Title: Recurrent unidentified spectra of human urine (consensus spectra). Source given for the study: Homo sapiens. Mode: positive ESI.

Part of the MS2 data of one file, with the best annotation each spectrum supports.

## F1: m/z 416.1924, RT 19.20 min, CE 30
++++ (60-100%) | 159.117 [C12H15+]
++ (5-25%) | 85.029 [C4H5O2+], 113.024 [C5H5O3+], 131.034 [C5H7O4+], 141.018 [C6H5O4+], 147.080 [C10H11O+], 159.029 [C6H7O5+], 177.128 [C12H17O+], 205.123 [C13H17O2+], 291.135, 398.118
+ (0-5%) | 89.060 [C4H9O2+], 114.066, 290.134
Ion C19H30NO9+, likely [M+NH4]+ of C19H26O9; structure open. Confidence 0.95.

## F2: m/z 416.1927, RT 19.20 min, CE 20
++++ (60-100%) | 159.117 [C12H15+], 363.145 [C19H23O7+ loss of 2 H2O + NH3]
++ (5-25%) | 89.060 [C4H9O2+], 90.063, 133.086 [C6H13O3+], 134.090, 141.018 [C6H5O4+], 147.081 [C10H11O+], 159.029 [C6H7O5+], 187.112 [C13H15O+], 205.123 [C13H17O2+], 299.129 [C18H19O4+], 317.139 [C18H21O5+ loss of CH9NO4]
+ (0-5%) | 371.228
Ion C19H30NO9+, likely [M+NH4]+ of C19H26O9; structure open. Confidence 0.94.

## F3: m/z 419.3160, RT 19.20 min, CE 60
++++ (60-100%) | 149.023 [C8H5O3+]
++ (5-25%) | 57.070 [C4H9+], 71.086 [C5H11+], 84.960, 85.028 [C4H5O2+], 118.906, 120.081, 121.029 [C7H5O2+], 175.093, 178.228, 180.102, 183.080 [C13H11O+], 196.052, 272.158
Ion C26H43O4+, likely [M+H]+ of C26H42O4; structure open. Class: Benzene and substituted derivatives. Confidence 0.96.
Ranked candidates for C26H42O4 [M+H]+: Diisononyl phthalate, CC(C)CCCCCCOC(=O)c1ccccc1C(=O)OCCCCCCC(C)C (0.06) | Octyl decyl phthalate, CCCCCCCCCCOC(=O)c1ccccc1C(=O)OCCCCCCCC (0.05) | Dinonyl phthalate, CCCCCCCCCOC(=O)c1ccccc1C(=O)OCCCCCCCCC (0.05) | not listed (0.84)

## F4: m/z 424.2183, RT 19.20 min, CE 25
++++ (60-100%) | 195.138 [C12H19O2+]
+++ (25-60%) | 177.127 [C12H17O+], 213.149 [C12H21O3+]
++ (5-25%) | 97.065 [C6H9O+], 99.080 [C6H11O+], 135.117 [C10H15+], 148.004, 149.133 [C11H17+], 159.117 [C12H15+], 295.053, 299.107, 299.126, 373.928, 406.130
Ion C18H34NO10+, likely [M+NH4]+ of C18H30O10; structure open. Confidence 0.95.

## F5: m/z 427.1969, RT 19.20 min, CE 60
++++ (60-100%) | 215.143 [C15H19O+], 233.154 [C15H21O2+]
+++ (25-60%) | 145.101 [C11H13+]
++ (5-25%) | 56.965, 105.070 [C8H9+], 107.085 [C8H11+], 117.070 [C9H9+], 130.078, 131.085 [C10H11+], 137.060 [C8H9O2+], 173.096 [C12H13O+], 185.096 [C13H13O+], 251.095, 356.115
Ion formula C21H31O9+; adduct and structure open. Confidence 0.97.

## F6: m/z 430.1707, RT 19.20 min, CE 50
++++ (60-100%) | 191.107 [C12H15O2+]
+++ (25-60%) | 145.101 [C11H13+]
++ (5-25%) | 85.029 [C4H5O2+], 117.070 [C9H9+], 141.018 [C6H5O4+], 163.075 [C10H11O2+], 173.096 [C12H13O+]
+ (0-5%) | 86.096, 95.013, 98.096, 178.225, 219.102 [C13H15O3+], 314.106, 327.017
Ion C19H28NO10+, likely [M+NH4]+ of C19H24O10; structure open. Confidence 0.93.
Ranked candidates for C19H24O10 [M+NH4]+: CC(Cc1ccc(C(C)C(=O)OC2OC(C(=O)O)C(O)C(O)C2O)cc1)C(=O)O (0.12) | CC(Cc1ccc(C(C)C(=O)O)cc1)C(=O)OC1OC(C(=O)O)C(O)C(O)C1O (in silico) (0.05) | not listed (0.83)

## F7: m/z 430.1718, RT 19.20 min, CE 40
++++ (60-100%) | 191.107 [C12H15O2+]
++ (5-25%) | 141.018 [C6H5O4+], 145.102 [C11H13+], 173.096 [C12H13O+], 219.102 [C13H15O3+], 345.029
+ (0-5%) | 109.040, 114.066, 207.092, 208.096, 253.141, 254.145, 406.976, 424.986
Ion C19H28NO10+, likely [M+NH4]+ of C19H24O10; structure open. Confidence 0.94.
Ranked candidates for C19H24O10 [M+NH4]+: CC(Cc1ccc(C(C)C(=O)OC2OC(C(=O)O)C(O)C(O)C2O)cc1)C(=O)O (0.35) | CC(Cc1ccc(C(C)C(=O)O)cc1)C(=O)OC1OC(C(=O)O)C(O)C(O)C1O (in silico) (0.04) | not listed (0.61)

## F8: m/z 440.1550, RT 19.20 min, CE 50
++++ (60-100%) | 201.091 [C13H13O2+], 215.070 [C13H11O3+]
+++ (25-60%) | 165.054 [C9H9O3+], 169.064 [C12H9O+], 187.075 [C12H11O2+]
++ (5-25%) | 85.028 [C4H5O2+], 95.012 [C5H3O2+], 113.023 [C5H5O3+], 141.018 [C6H5O4+], 141.070 [C11H9+], 143.085 [C11H11+], 159.080 [C11H11O+], 202.094, 216.073
Ion C20H26NO10+, likely [M+NH4]+ of C20H22O10; structure open. Confidence 0.98.

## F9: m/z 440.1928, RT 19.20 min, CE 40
++++ (60-100%) | 72.081 [C4H10N+], 264.160 [C15H22NO3+]
++ (5-25%) | 114.066, 154.123 [C9H16NO+], 178.226, 193.086 [C11H13O3+], 246.150 [C15H20NO2+], 429.262
+ (0-5%) | 69.104, 166.072 [C5H12NO5+], 226.786, 243.014 [C9H7O8+], 340.870, 353.203
Ion C21H30NO9+, likely [M+H]+ of C21H29NO9; structure open. Class: Organooxygen compounds. Confidence 0.90.
Ranked candidates for C21H29NO9 [M+H]+: O=C(O)C1OC(Oc2cc(CCCCC(=O)N3CCCC3)ccc2O)C(O)C(O)C1O (in silico) (0.07) | O=C(O)C1OC(Oc2ccc(CCCCC(=O)N3CCCC3)cc2O)C(O)C(O)C1O (in silico) (0.07) | not listed (0.86)

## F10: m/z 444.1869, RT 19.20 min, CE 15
++++ (60-100%) | 137.060 [C8H9O2+], 251.128 [C14H19O4+]
++ (5-25%) | 118.946, 125.060 [C7H9O2+], 127.076 [C7H11O2+], 161.060 [C10H9O2+], 233.118 [C14H17O3+], 275.127, 317.139 [C18H21O5+], 335.689, 403.128
+ (0-5%) | 152.874, 200.050, 444.191 [C20H30NO10+ precursor]
Ion C20H30NO10+, likely [M+NH4]+ of C20H26O10; structure open. Class: Organooxygen compounds. Confidence 0.95.

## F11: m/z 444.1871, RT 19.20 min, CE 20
++++ (60-100%) | 137.060 [C8H9O2+]
+++ (25-60%) | 251.128 [C14H19O4+], 319.141
++ (5-25%) | 161.060 [C10H9O2+], 203.070 [C12H11O3+], 233.118 [C14H17O3+], 365.069
+ (0-5%) | 244.259, 251.162, 269.079, 287.116, 328.109, 340.110, 403.130
Ion C20H30NO10+, likely [M+NH4]+ of C20H26O10; structure open. Class: Organooxygen compounds. Confidence 0.95.

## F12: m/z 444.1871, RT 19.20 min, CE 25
++++ (60-100%) | 137.060 [C8H9O2+]
+++ (25-60%) | 319.141
++ (5-25%) | 125.060 [C7H9O2+], 233.118 [C14H17O3+], 251.128 [C14H19O4+], 365.069
+ (0-5%) | 100.076, 127.076 [C7H11O2+], 161.060 [C10H9O2+], 240.114, 264.326, 287.117, 328.108, 427.673
Ion C20H30NO10+, likely [M+NH4]+ of C20H26O10; structure open. Class: Organooxygen compounds. Confidence 0.97.

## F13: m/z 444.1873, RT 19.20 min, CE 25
++++ (60-100%) | 137.060 [C8H9O2+]
++ (5-25%) | 125.060 [C7H9O2+], 161.060 [C10H9O2+], 233.118 [C14H17O3+], 251.128 [C14H19O4+], 319.141
+ (0-5%) | 127.076, 203.070, 277.072, 320.940, 328.109, 338.747, 365.069
Ion C20H30NO10+, likely [M+NH4]+ of C20H26O10; structure open. Class: Organooxygen compounds. Confidence 0.98.

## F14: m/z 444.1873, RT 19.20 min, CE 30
++++ (60-100%) | 137.060 [C8H9O2+]
++ (5-25%) | 125.060 [C7H9O2+], 161.060 [C10H9O2+], 233.119, 251.130
+ (0-5%) | 68.032, 127.075 [C7H11O2+], 141.018, 168.137, 287.118, 305.197, 319.141, 328.111, 391.043
Ion C20H30NO10+, likely [M+NH4]+ of C20H26O10; structure open. Class: Organooxygen compounds. Confidence 0.97.

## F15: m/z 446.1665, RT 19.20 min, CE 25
++++ (60-100%) | 235.097 [C13H15O4+]
++ (5-25%) | 253.107 [C13H17O5+]
+ (0-5%) | 270.111, 288.120
Ion C19H28NO11+, likely [M+NH4]+ of C19H24O11; structure open. Class: Organooxygen compounds. Confidence 0.95.

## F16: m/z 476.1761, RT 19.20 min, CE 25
++++ (60-100%) | 265.107 [C14H17O5+]
+++ (25-60%) | 223.096 [C12H15O4+], 283.117 [C14H19O6+]
++ (5-25%) | 266.110
+ (0-5%) | 224.099, 284.121, 301.038, 301.070, 301.140
Ion C20H30NO12+, likely [M+NH4]+ of C20H26O12; structure open. Confidence 0.94.

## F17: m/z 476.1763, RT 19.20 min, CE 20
++++ (60-100%) | 265.107 [C14H17O5+]
+++ (25-60%) | 283.117 [C14H19O6+]
++ (5-25%) | 223.096, 266.110
+ (0-5%) | 284.121, 301.038, 301.069, 423.129
Ion C20H30NO12+, likely [M+NH4]+ of C20H26O12; structure open. Confidence 0.93.

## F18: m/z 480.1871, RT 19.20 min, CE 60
++++ (60-100%) | 159.068 [C10H9NO+•], 188.107 [C12H14NO+]
+++ (25-60%) | 211.099 [C14H13NO+•], 226.123 [C15H16NO+], 240.139 [C16H18NO+]
++ (5-25%) | 160.076 [C10H10NO+], 196.076 [C13H10NO+], 197.084 [C13H11NO+•], 198.092 [C13H12NO+], 212.107 [C14H14NO+], 225.115, 227.131, 244.133 [C15H18NO2+], 268.134 [C17H18NO2+]
Ion formula C23H30NO10+; adduct and structure open. Class: Indoles and derivatives. Confidence 1.00.

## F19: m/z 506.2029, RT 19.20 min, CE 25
++++ (60-100%) | 229.086 [C14H13O3+], 330.170 [C19H24NO4+]
++ (5-25%) | 84.081, 128.071, 197.060 [C13H9O2+], 201.091 [C13H13O2+], 405.119 [C20H21O9+], 506.204 [C25H32NO10+ precursor]
+ (0-5%) | 102.091, 169.065, 294.030, 330.134 [C18H20NO5+]
Precursor ion composition C25H32NO10+; no structure assigned.

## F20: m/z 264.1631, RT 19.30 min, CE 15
++++ (60-100%) | 94.032 [C2H8NOS+]
+++ (25-60%) | 77.006 [C2H5OS+], 264.162 [C12H26NO3S+ precursor]
++ (5-25%) | 58.065 [C3H8N+], 241.075
+ (0-5%) | 76.022, 246.152
Best formula C12H25NO3S as [M+H]+; not identified further.

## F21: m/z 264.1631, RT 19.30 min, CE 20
++++ (60-100%) | 77.006 [C2H5OS+], 94.032 [C2H8NOS+]
++ (5-25%) | 58.065 [C3H8N+]
+ (0-5%) | 76.022
C12H26NO3S+ fits the precursor and fragments; [M+H]+ of C12H25NO3S. Structure not assigned.

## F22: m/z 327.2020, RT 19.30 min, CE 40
++++ (60-100%) | 89.060 [C4H9O2+ (piece *CCOCCO)]
++ (5-25%) | 98.984, 117.070 [C9H9+], 133.087 [C6H13O3+ (piece *CCOCCOCCO)], 173.097 [C12H13O+], 191.016, 263.037
+ (0-5%) | 56.965, 81.070, 87.044 [C4H7O2+], 145.102, 209.027, 217.031, 233.036
Best structure, with high confidence: heptaethylene glycol, OCCOCCOCCOCCOCCOCCOCCO (C14H30O8, [M+H]+). Class: Organooxygen compounds. Confidence 0.91.
Ranked candidates for C14H30O8 [M+H]+: heptaethylene glycol, OCCOCCOCCOCCOCCOCCOCCO (0.91) | not listed (0.09)

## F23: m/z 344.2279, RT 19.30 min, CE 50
++++ (60-100%) | 89.060 [C4H9O2+ (piece *CCOCCO)]
++ (5-25%) | 56.965, 84.960, 85.028 [C4H5O2+], 133.086 [C6H13O3+ (piece *CCOCCOCCO)], 178.214
+ (0-5%) | 59.004, 81.070, 87.044, 91.956, 95.085, 152.030, 189.043, 273.167
Best structure, with high confidence: heptaethylene glycol, OCCOCCOCCOCCOCCOCCOCCO (C14H30O8, [M+NH4]+). Class: Organooxygen compounds. Confidence 0.92.
Ranked candidates for C14H30O8 [M+NH4]+: heptaethylene glycol, OCCOCCOCCOCCOCCOCCOCCO (0.92) | not listed (0.08)

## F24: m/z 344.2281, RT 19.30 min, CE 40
++++ (60-100%) | 89.060 [C4H9O2+ (piece *CCOCCO)]
++ (5-25%) | 85.029 [C4H5O2+], 95.085 [C7H11+], 133.086 [C6H13O3+ (piece *CCOCCOCCO)], 137.132 [C10H17+]
+ (0-5%) | 69.070 [C5H9+], 81.070 [C6H9+], 107.086, 123.117, 145.101, 159.117, 184.042, 185.046, 273.167
Best structure, with high confidence: heptaethylene glycol, OCCOCCOCCOCCOCCOCCOCCO (C14H30O8, [M+NH4]+). Confidence 0.93.
Ranked candidates for C14H30O8 [M+NH4]+: heptaethylene glycol, OCCOCCOCCOCCOCCOCCOCCO (0.93) | not listed (0.07)

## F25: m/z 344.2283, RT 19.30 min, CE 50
++++ (60-100%) | 89.060 [C4H9O2+ (piece *CCOCCO)]
++ (5-25%) | 84.960, 85.029 [C4H5O2+], 95.086 [C7H11+], 133.086 [C6H13O3+ (piece *CCOCCOCCO)]
+ (0-5%) | 56.965, 81.070 [C6H9+], 87.044, 93.070, 117.070 [C9H9+], 131.086, 137.133, 171.033, 189.043
Best structure, with high confidence: heptaethylene glycol, OCCOCCOCCOCCOCCOCCOCCO (C14H30O8, [M+NH4]+). Class: Organooxygen compounds. Confidence 0.92.
Ranked candidates for C14H30O8 [M+NH4]+: heptaethylene glycol, OCCOCCOCCOCCOCCOCCOCCO (0.92) | not listed (0.08)

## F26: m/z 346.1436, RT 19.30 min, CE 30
++++ (60-100%) | 176.082 [C9H10N3O+]
+++ (25-60%) | 219.124 [C11H15N4O+]
++ (5-25%) | 148.051 [C7H6N3O+], 154.042 [C8H9ClN+], 193.109 [C9H13N4O+], 346.144 [C17H21ClN5O+ precursor]
Ion C17H21ClN5O+, likely [M+H]+ of C17H20ClN5O; structure open. Class: Triazines. Confidence 0.98.
Ranked candidates for C17H20ClN5O [M+H]+: O=c1n(CCCNCCNc2cccc(Cl)c2)nc2ccccn12 (0.49) | O=c1n(CCCNCCNc2ccc(Cl)cc2)nc2ccccn12 (in silico) (0.03) | not listed (0.48)

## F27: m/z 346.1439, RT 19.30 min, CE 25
++++ (60-100%) | 176.082 [C9H10N3O+], 346.144 [C17H21ClN5O+ precursor]
+++ (25-60%) | 219.125 [C11H15N4O+]
++ (5-25%) | 148.051 [C7H6N3O+], 154.042 [C8H9ClN+], 193.109 [C9H13N4O+]
Ion C17H21ClN5O+, likely [M+H]+ of C17H20ClN5O; structure open. Confidence 0.98.
Ranked candidates for C17H20ClN5O [M+H]+: O=c1n(CCCNCCNc2cccc(Cl)c2)nc2ccccn12 (0.49) | O=c1n(CCCNCCNc2ccc(Cl)cc2)nc2ccccn12 (in silico) (0.03) | not listed (0.48)

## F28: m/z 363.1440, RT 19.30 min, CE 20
++++ (60-100%) | 159.117 [C12H15+]
++ (5-25%) | 363.144 [C19H23O7+ precursor]
+ (0-5%) | 141.018
Ion formula C19H23O7+; adduct and structure open. Possibly formed in the source. Confidence 0.99.

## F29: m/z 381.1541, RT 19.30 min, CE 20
++++ (60-100%) | 177.128 [C12H17O+]
++ (5-25%) | 159.117 [C12H15+], 335.116, 381.155 [C19H25O8+ precursor]
+ (0-5%) | 141.018 [C6H5O4+], 177.055, 205.086, 205.123, 267.123, 267.175, 279.090, 285.185, 335.149, 345.207
Ion formula C19H25O8+; adduct and structure open. Confidence 0.99.

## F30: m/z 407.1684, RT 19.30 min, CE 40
++++ (60-100%) | 407.168 [C19H28NaO8+ precursor]
++ (5-25%) | 245.115 [C13H18NaO3+]
+ (0-5%) | 93.070 [C7H9+], 95.086 [C7H11+], 114.066, 133.065 [C9H9O+], 145.101 [C11H13+], 165.055 [C9H9O3+], 178.228, 197.081 [C10H13O4+], 231.100 [C12H16NaO3+], 231.136 [C13H20NaO2+], 363.178 [C18H28NaO6+ loss of CO2]
Ion C19H28NaO8+, likely [M+Na]+ of C19H28O8; structure open. Confidence 0.92.
